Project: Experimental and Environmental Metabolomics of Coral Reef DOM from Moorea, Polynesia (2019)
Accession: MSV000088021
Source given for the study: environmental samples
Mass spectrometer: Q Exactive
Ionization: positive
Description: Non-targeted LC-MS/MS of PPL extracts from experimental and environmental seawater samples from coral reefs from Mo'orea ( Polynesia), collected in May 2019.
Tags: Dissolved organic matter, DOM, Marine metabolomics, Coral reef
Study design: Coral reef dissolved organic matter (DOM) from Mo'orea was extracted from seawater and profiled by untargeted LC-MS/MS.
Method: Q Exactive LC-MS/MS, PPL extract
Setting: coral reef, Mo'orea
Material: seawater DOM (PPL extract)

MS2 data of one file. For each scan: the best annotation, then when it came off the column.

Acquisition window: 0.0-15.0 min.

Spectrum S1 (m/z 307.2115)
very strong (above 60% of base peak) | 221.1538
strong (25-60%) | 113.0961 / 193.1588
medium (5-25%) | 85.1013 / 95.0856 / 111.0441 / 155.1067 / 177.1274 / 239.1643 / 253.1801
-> Ion formula C15H31O6+; adduct and structure open. Another ion of the same compound would help confirm this. Retention 6.1 min.
Assigned peaks: 85.1013 = C6H13+ | 95.0856 = C7H11+ | 111.0441 = C6H7O2+ | 113.0961 = C7H13O+ | 155.1067 = C9H15O2+ | 177.1274 = C12H17O+ | 193.1588 = C13H21O+ | 221.1538 = C14H21O2+ (loss of CH10O4) | 239.1643 = C14H23O3+ (loss of CH8O3) | 253.1801 = C15H25O3+ (loss of 3 H2O)

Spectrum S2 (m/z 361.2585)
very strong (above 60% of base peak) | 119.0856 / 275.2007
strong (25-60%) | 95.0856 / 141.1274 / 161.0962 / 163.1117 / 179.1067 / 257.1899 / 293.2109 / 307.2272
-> C19H37O6+; most likely C19H36O6 as [M+H]+. No structure assigned. Retention 7.4 min.
Assigned peaks: 95.0856 = C7H11+ | 119.0856 = C9H11+ | 141.1274 = C9H17O+ | 161.0962 = C11H13O+ | 163.1117 = C11H15O+ | 179.1067 = C11H15O2+ | 257.1899 = C18H25O+ | 275.2007 = C18H27O2+ (loss of CH10O4) | 293.2109 = C18H29O3+ (loss of CH8O3) | 307.2272 = C19H31O3+ (loss of 3 H2O)

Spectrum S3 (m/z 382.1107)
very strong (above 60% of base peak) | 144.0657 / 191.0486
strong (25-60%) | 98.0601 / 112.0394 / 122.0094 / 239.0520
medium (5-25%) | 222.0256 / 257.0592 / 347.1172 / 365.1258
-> C13H24N3O6S2+; most likely C13H23N3O6S2 as [M+H]+. No structure assigned. Likely class: Carboxylic acids and derivatives. Retention 3.1 min.
Assigned peaks: 98.0601 = C5H8NO+ | 112.0394 = C5H6NO2+ | 144.0657 = C6H10NO3+ | 191.0486 = C6H11N2O3S+ | 222.0256 = C7H12NO3S2+ | 239.0520 = C7H15N2O3S2+ | 257.0592 = C10H13N2O4S+

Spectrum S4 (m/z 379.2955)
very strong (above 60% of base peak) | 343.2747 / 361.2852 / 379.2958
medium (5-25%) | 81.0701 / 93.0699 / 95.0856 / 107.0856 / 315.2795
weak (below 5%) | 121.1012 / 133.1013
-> C22H39N2O3+; most likely C22H38N2O3 as [M+H]+. No structure assigned. Retention 8.3 min.
Candidates for C22H38N2O3 [M+H]+, with the chance of each: CCCCCC(O)C=CC1C(O)CC2C=C(CCNCC(=O)N(C)C)CC21 11% | O=C(O)C=CC(CCCCCCCCCCCCCCO)Nc1ccc[nH]1 (in silico) 11% | CC12CCC(O)CC1CCC1C2CCC2(C)C(C=NOCCN)CCC12O 11% | CCCCCC(O)C=CC1C(O)CC2N=C(CCCCC(=O)N(C)C)CC21 7% | something else 60%
Assigned peaks: 81.0701 = C6H9+ | 93.0699 = C7H9+ | 95.0856 = C7H11+ | 107.0856 = C8H11+ | 121.1012 = C9H13+ | 133.1013 = C10H13+ | 315.2795 = C21H35N2+ (loss of CH2O2 + H2O) | 343.2747 = C22H35N2O+ (loss of 2 H2O) | 361.2852 = C22H37N2O2+ (loss of H2O) | 379.2958 = C22H39N2O3+ precursor

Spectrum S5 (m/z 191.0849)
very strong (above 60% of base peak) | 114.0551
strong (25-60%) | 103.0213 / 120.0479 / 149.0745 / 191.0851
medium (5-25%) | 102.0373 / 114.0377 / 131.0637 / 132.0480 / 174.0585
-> Ion formula C7H15N2O2S+; adduct and structure open. Retention 3.8 min.
Assigned peaks: 102.0373 = C4H8NS+ (loss of C3H7NO2) | 103.0213 = C4H7OS+ (loss of C3H8N2O) | 114.0377 = C5H8NS+ (loss of C2H7NO2) | 114.0551 = C5H8NO2+ (loss of C2H7NS) | 120.0479 = C4H10NOS+ (loss of C3H5NO) | 131.0637 = C5H11N2S+ (loss of C2H4O2) | 132.0480 = C5H10NOS+ (loss of C2H5NO) | 149.0745 = C5H13N2OS+ (loss of C2H2O) | 174.0585 = C7H12NO2S+ (loss of NH3) | 191.0851 = C7H15N2O2S+ precursor

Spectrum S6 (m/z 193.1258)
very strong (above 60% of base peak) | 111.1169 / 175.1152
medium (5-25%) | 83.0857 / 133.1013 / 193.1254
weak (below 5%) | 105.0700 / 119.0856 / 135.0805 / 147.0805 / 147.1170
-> C9H21O2S+; most likely C9H20O2S as [M+H]+. No structure assigned. Retention 5.4 min.
Candidates for C9H20O2S [M+H]+, with the chance of each: CCCCCC(O)CC[S+](C)[O-] (in silico) 12% | something else 88%
Assigned peaks: 83.0857 = C6H11+ | 111.1169 = C8H15+ (loss of CH6O2S) | 175.1152 = C9H19OS+ (loss of H2O) | 193.1254 = C9H21O2S+ precursor

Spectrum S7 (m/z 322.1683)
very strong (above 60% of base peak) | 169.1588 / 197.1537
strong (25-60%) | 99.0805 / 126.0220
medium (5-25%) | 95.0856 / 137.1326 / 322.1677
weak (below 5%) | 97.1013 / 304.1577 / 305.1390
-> C14H28NO5S+; most likely C14H27NO5S as [M+H]+. No structure assigned. Retention 6.5 min.
Candidates for C14H27NO5S [M+H]+, with the chance of each: CCCCCC(=O)CCCCCC(=O)NCCS(=O)(=O)O (in silico) 6% | CCCCCCCC(=O)CCCC(=O)NCCS(=O)(=O)O (in silico) 6% | CCCCCCCCC(=O)CCC(=O)NCCS(=O)(=O)O (in silico) 4% | something else 84%
Assigned peaks: 95.0856 = C7H11+ | 99.0805 = C6H11O+ | 126.0220 = C2H8NO3S+ | 137.1326 = C10H17+ | 169.1588 = C11H21O+ | 197.1537 = C12H21O2+ | 304.1577 = C14H26NO4S+ (loss of H2O) | 322.1677 = C14H28NO5S+ precursor

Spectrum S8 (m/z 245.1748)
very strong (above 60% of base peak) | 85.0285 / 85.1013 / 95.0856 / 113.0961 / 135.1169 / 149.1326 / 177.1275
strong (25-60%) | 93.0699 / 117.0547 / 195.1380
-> C13H25O4+; most likely C13H24O4 as [M+H]+. No structure assigned. Retention 8.0 min.
Assigned peaks: 85.0285 = C4H5O2+ | 85.1013 = C6H13+ | 93.0699 = C7H9+ | 95.0856 = C7H11+ | 113.0961 = C7H13O+ | 117.0547 = C5H9O3+ | 135.1169 = C10H15+ | 149.1326 = C11H17+ (loss of C2H8O4) | 177.1275 = C12H17O+ (loss of CH8O3) | 195.1380 = C12H19O2+ (loss of CH6O2)

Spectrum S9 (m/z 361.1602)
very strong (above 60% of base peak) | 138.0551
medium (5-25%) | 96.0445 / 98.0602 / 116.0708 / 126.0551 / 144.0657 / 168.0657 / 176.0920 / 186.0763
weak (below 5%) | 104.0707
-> Tentative composition C15H25N2O8+. Retention 3.8 min.
Candidates, with the chance of each: COC(=O)C(C)NC(=O)C(C)OC1C(O)C2COC(O2)C1NC(C)=O as [M+H]+ (in silico) 9% | COC(=O)C(C)NC(=O)C(C)OC1C(O)C(CO)OC(O)C1NC(C)=O as [M+H-H2O]+ (in silico) 4% | something else 87%
Assigned peaks: 96.0445 = C5H6NO+ | 98.0602 = C5H8NO+ | 116.0708 = C5H10NO2+ | 126.0551 = C6H8NO2+ | 138.0551 = C7H8NO2+ | 144.0657 = C6H10NO3+ | 168.0657 = C8H10NO3+ | 176.0920 = C7H14NO4+ | 186.0763 = C8H12NO4+

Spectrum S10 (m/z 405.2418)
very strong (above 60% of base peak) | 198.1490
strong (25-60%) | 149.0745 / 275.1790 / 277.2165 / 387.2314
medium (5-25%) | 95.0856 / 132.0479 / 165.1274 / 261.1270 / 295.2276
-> C19H37N2O5S+; most likely C19H36N2O5S as [M+H]+. No structure assigned. Retention 8.6 min.
Candidates for C19H36N2O5S [M+H]+, with the chance of each: CCCC(CCC)C(=O)SCCNC(=O)CCNC(=O)C(O)C(C)(C)CO (in silico) 5% | CCCCCCCC(=O)N(CCC(=O)NCCS)C(=O)C(O)C(C)(C)CO 4% | CCCCCCCC(=O)SCCNC(=O)CCNC(=O)C(O)C(C)(C)CO (in silico) 3% | something else 88%
Assigned peaks: 95.0856 = C7H11+ | 132.0479 = C5H10NOS+ | 149.0745 = C5H13N2OS+ | 165.1274 = C11H17O+ | 198.1490 = C11H20NO2+ | 261.1270 = C11H21N2O3S+ | 275.1790 = C13H27N2O2S+ | 277.2165 = C18H29O2+ | 295.2276 = C18H31O3+ | 387.2314 = C19H35N2O4S+ (loss of H2O)

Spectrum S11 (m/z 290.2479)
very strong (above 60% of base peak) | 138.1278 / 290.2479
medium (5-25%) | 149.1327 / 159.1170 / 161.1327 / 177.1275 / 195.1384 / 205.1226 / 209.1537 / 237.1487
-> Ion formula C19H32NO+; adduct and structure open. Retention 7.0 min.
Assigned peaks: 138.1278 = C9H16N+ | 149.1327 = C11H17+ | 159.1170 = C12H15+ | 161.1327 = C12H17+ | 177.1275 = C12H17O+ | 290.2479 = C19H32NO+ precursor

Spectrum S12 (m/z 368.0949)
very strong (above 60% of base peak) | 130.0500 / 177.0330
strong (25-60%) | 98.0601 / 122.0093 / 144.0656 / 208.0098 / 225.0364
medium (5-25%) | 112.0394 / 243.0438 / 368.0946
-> C12H22N3O6S2+; most likely C12H21N3O6S2 as [M+H]+. No structure assigned. Likely class: Carboxylic acids and derivatives. Retention 2.2 min.
Candidates for C12H21N3O6S2 [M+H]+, with the chance of each: CNC(CCC(=O)NC(CSSC)C(=O)NCC(=O)O)C(=O)O (in silico) 21% | something else 79%
Assigned peaks: 98.0601 = C5H8NO+ | 112.0394 = C5H6NO2+ | 130.0500 = C5H8NO3+ | 144.0656 = C6H10NO3+ | 177.0330 = C5H9N2O3S+ | 208.0098 = C6H10NO3S2+ | 225.0364 = C6H13N2O3S2+ | 243.0438 = C9H11N2O4S+ | 368.0946 = C12H22N3O6S2+ precursor

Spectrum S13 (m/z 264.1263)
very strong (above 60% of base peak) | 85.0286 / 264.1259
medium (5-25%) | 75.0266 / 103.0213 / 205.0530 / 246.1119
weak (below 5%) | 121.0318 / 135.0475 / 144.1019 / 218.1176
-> Ion formula C11H22NO4S+; adduct and structure open. Likely class: Fatty Acyls. Retention 2.1 min.
Assigned peaks: 75.0266 = C3H7S+ | 85.0286 = C4H5O2+ | 103.0213 = C4H7OS+ | 121.0318 = C4H9O2S+ | 144.1019 = C7H14NO2+ | 205.0530 = C8H13O4S+ (loss of C3H9N) | 264.1259 = C11H22NO4S+ precursor

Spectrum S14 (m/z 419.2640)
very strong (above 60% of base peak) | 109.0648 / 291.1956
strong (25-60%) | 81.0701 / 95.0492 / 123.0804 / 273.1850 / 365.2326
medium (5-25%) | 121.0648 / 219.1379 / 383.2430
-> C21H39O8+; most likely C21H38O8 as [M+H]+. No structure assigned. Retention 6.0 min.
Assigned peaks: 81.0701 = C6H9+ | 95.0492 = C6H7O+ | 109.0648 = C7H9O+ | 121.0648 = C8H9O+ | 123.0804 = C8H11O+ | 219.1379 = C14H19O2+ | 273.1850 = C18H25O2+ | 291.1956 = C18H27O3+ | 365.2326 = C21H33O5+ (loss of 3 H2O) | 383.2430 = C21H35O6+ (loss of 2 H2O)

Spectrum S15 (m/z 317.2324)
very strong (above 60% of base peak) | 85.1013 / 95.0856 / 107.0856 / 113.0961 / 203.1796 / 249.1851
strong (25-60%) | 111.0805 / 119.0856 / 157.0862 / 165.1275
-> C17H33O5+; most likely C17H32O5 as [M+H]+. No structure assigned. Retention 8.6 min.
Assigned peaks: 85.1013 = C6H13+ | 95.0856 = C7H11+ | 107.0856 = C8H11+ | 111.0805 = C7H11O+ | 113.0961 = C7H13O+ | 119.0856 = C9H11+ | 157.0862 = C8H13O3+ | 165.1275 = C11H17O+ | 203.1796 = C15H23+ | 249.1851 = C16H25O2+ (loss of CH8O3)

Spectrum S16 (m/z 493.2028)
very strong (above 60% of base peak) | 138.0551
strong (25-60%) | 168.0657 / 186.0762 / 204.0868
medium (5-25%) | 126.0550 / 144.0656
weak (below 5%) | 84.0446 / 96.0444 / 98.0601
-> Ion formula C20H33N2O12+; adduct and structure open. Retention 2.6 min.
Assigned peaks: 84.0446 = C4H6NO+ | 98.0601 = C5H8NO+ | 126.0550 = C6H8NO2+ | 138.0551 = C7H8NO2+ | 144.0656 = C6H10NO3+ | 168.0657 = C8H10NO3+ | 186.0762 = C8H12NO4+ | 204.0868 = C8H14NO5+

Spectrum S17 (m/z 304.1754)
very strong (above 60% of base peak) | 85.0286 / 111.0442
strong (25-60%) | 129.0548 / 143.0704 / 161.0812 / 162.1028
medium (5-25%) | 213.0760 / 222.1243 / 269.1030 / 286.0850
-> [M+H]+ of CAR 7:1;O2, C14H25NO6 (rule-based lipid annotation). Only the carbons, unsaturation and extra oxygens of the chain are known. Retention 3.1 min.
Assigned peaks: 85.0286 = C4H5O2+ | 111.0442 = C6H7O2+ | 129.0548 = C6H9O3+ | 143.0704 = C7H11O3+ | 161.0812 = C7H13O4+ | 222.1243 = C13H18O3+•

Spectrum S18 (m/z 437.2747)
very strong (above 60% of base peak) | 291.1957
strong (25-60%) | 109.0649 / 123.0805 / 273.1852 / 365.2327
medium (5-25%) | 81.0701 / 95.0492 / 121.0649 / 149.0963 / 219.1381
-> C21H41O9+; most likely C21H40O9 as [M+H]+. No structure assigned. Retention 4.8 min.
Assigned peaks: 81.0701 = C6H9+ | 95.0492 = C6H7O+ | 109.0649 = C7H9O+ | 121.0649 = C8H9O+ | 123.0805 = C8H11O+ | 149.0963 = C10H13O+ | 219.1381 = C14H19O2+ | 273.1852 = C18H25O2+ | 291.1957 = C18H27O3+ | 365.2327 = C21H33O5+ (loss of H8O4)

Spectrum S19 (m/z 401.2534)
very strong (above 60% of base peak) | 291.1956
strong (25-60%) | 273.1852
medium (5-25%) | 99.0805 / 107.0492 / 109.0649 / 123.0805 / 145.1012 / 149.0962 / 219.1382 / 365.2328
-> C21H37O7+; most likely C21H36O7 as [M+H]+. No structure assigned. Retention 6.3 min.
Assigned peaks: 99.0805 = C6H11O+ | 107.0492 = C7H7O+ | 109.0649 = C7H9O+ | 123.0805 = C8H11O+ | 145.1012 = C11H13+ | 149.0962 = C10H13O+ | 219.1382 = C14H19O2+ | 273.1852 = C18H25O2+ | 291.1956 = C18H27O3+ | 365.2328 = C21H33O5+ (loss of 2 H2O)
